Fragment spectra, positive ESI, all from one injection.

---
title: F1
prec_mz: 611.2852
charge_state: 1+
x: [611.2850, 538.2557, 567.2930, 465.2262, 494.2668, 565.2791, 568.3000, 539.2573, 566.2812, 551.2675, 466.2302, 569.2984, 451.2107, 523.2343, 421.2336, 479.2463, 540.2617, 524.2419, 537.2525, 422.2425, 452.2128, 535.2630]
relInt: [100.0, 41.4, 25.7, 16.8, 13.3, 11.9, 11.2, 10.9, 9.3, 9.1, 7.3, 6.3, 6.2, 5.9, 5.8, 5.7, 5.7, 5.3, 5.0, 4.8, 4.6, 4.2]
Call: Likely formula C35H38N4O6 ([M+H]+, ion C35H39N4O6+). Likely class: Tetrapyrroles and derivatives. Retention time: 330 s.
Assigned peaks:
422.2425 = C25H32N3O3+
479.2463 = C32H33NO3+•
494.2668 = C33H36NO3+
523.2343 = C31H31N4O4+
524.2419 = C33H34NO5+
538.2557 = C34H36NO5+
565.2791 = C34H37N4O4+
567.2930 = C34H39N4O4+
611.2850 = C35H39N4O6+ (precursor)

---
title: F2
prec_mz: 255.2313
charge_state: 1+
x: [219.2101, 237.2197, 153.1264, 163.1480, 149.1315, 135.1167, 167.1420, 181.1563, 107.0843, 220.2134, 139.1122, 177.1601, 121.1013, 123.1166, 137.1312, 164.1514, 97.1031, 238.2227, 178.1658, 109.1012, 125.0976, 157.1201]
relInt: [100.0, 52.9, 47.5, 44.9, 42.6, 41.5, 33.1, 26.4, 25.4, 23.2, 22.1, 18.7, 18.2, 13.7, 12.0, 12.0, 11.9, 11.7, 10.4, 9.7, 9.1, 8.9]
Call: The ion is C16H31O2+. Retention time: 446 s.
Assigned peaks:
107.0843 = C8H11+
109.1012 = C8H13+
121.1013 = C9H13+
123.1166 = C9H15+
135.1167 = C10H15+
137.1312 = C10H17+
139.1122 = C9H15O+
153.1264 = C10H17O+
167.1420 = C11H19O+
219.2101 = C16H27+
237.2197 = C16H29O+

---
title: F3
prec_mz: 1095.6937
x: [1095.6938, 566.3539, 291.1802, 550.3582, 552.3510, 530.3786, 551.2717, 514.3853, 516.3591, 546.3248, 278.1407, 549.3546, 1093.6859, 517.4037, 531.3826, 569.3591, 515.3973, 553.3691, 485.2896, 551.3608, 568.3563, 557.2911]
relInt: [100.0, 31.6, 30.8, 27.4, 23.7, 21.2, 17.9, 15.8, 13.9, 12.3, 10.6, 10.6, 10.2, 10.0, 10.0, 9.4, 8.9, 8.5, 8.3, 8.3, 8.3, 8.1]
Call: Unassigned. Retention time: 458 s.

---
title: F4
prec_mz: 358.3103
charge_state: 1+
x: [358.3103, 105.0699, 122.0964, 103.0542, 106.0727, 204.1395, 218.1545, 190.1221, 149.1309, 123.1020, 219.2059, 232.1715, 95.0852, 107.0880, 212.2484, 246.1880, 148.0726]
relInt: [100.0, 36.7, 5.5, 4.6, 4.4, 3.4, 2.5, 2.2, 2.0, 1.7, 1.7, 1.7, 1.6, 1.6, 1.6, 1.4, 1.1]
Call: Likely formula C24H39NO ([M+H]+, ion C24H40NO+). Retention time: 500 s.
Assigned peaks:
95.0852 = C7H11+
103.0542 = C8H7+
105.0699 = C8H9+
122.0964 = C8H12N+
190.1221 = C12H16NO+
358.3103 = C24H40NO+ (precursor)

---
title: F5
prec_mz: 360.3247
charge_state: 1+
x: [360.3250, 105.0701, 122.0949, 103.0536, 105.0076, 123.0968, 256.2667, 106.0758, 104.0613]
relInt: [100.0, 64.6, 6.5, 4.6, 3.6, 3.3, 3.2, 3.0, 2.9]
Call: The ion is C24H42NO+. Likely class: Fatty Acyls. Retention time: 537 s.
Assigned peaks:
103.0536 = C8H7+
105.0701 = C8H9+
360.3250 = C24H42NO+ (precursor)

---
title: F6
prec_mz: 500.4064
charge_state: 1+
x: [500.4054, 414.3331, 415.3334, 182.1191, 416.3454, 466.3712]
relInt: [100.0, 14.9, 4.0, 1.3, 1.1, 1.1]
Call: The ion is C30H55NNaO3+. This ion alone may not settle the call. Retention time: 554 s.

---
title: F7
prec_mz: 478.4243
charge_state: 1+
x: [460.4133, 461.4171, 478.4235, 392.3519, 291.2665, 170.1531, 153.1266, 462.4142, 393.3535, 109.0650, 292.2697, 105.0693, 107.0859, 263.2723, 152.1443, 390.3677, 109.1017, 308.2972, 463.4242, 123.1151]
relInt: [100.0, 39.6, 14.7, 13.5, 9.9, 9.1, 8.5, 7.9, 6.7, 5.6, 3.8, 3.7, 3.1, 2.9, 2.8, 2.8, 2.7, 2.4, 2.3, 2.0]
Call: The ion is C30H56NO3+. Retention time: 555 s.
Assigned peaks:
109.0650 = C7H9O+
153.1266 = C10H17O+
170.1531 = C10H20NO+
291.2665 = C20H35O+
392.3519 = C25H46NO2+
460.4133 = C30H54NO2+
478.4235 = C30H56NO3+ (precursor)

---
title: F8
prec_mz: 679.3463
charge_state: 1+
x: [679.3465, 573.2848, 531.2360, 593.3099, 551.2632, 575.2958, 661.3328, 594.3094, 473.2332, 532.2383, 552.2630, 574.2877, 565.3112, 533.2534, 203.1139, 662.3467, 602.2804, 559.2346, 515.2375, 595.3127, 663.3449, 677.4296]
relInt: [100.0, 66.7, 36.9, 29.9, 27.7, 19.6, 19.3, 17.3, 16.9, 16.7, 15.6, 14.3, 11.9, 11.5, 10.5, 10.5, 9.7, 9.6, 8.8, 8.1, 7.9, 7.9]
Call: Likely formula C40H46N4O6 ([M+H]+, ion C40H47N4O6+). Likely class: Tetrapyrroles and derivatives. Retention time: 591 s.
Assigned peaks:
203.1139 = C7H15N4O3+
531.2360 = C33H31N4O3+
533.2534 = C33H33N4O3+
551.2632 = C33H35N4O4+
552.2630 = C37H34N3O2+
559.2346 = C36H33NO5+•
565.3112 = C32H43N3O6+•
573.2848 = C36H37N4O3+
575.2958 = C33H41N3O6+•
593.3099 = C36H41N4O4+
661.3328 = C40H45N4O5+
662.3467 = C40H46N4O5+•
679.3465 = C40H47N4O6+ (precursor)

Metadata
Sample origin: Alcyonacea (coral)
Acquired on: maXis 4G
Preparation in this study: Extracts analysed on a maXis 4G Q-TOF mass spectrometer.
Method: maXis 4G, LC-MS/MS
Material: coral extract
Project: SIO coral
